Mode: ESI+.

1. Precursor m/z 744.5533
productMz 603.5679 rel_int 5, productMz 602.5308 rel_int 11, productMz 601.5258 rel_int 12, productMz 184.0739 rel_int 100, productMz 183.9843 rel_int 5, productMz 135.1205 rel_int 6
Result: The ion is C41H79NO8P+. Likely class: Glycerophospholipids. RT = 7.0 min.
Annotated peaks: 603.5679 C40H75O3+

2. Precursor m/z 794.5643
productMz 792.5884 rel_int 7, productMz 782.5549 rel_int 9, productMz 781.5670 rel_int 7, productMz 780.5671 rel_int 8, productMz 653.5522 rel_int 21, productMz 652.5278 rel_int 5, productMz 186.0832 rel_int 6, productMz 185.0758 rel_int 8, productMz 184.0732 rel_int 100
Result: The ion is C45H81NO8P+. Likely class: Glycerophospholipids. RT = 8.4 min.
Annotated peaks: 653.5522 C43H73O4+

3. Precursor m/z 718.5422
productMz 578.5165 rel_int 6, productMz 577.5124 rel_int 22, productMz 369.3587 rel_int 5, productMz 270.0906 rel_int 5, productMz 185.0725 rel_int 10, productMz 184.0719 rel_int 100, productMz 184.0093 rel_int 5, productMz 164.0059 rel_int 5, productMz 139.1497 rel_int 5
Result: Ion C39H77NO8P+, likely [M+H]+ of C39H76NO8P; structure open. Likely class: Glycerophospholipids. RT = 9.3 min

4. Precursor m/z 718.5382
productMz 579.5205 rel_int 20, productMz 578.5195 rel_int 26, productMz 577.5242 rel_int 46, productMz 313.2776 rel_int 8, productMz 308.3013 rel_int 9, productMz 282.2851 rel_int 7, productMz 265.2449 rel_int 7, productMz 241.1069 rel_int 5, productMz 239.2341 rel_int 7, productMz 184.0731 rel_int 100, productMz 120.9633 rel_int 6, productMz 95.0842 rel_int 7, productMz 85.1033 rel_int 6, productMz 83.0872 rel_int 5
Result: The ion is C39H77NO8P+. Likely class: Glycerophospholipids. RT = 9.5 min.
Annotated peaks: 241.1069 C12H17O5+; 95.0842 C7H11+

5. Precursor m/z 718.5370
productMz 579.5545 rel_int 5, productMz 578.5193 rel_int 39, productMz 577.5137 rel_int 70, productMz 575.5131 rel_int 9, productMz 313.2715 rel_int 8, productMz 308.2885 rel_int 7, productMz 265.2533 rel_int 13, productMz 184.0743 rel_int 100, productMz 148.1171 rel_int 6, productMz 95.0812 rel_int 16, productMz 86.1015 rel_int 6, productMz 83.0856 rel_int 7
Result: The ion is C39H77NO8P+. Likely class: Glycerophospholipids. RT = 9.5 min.
Annotated peaks: 577.5137 C37H69O4+; 575.5131 C34H72O4P+; 313.2715 C19H37O3+; 265.2533 C18H33O+; 83.0856 C6H11+

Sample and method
Instrument: maXis
Study design: Blood samples from antibiotic-treated mice were profiled by mass spectrometry.
Method: maXis qTOF
Run type: blank
Project: Antibiotic Mice blood 2.11.19
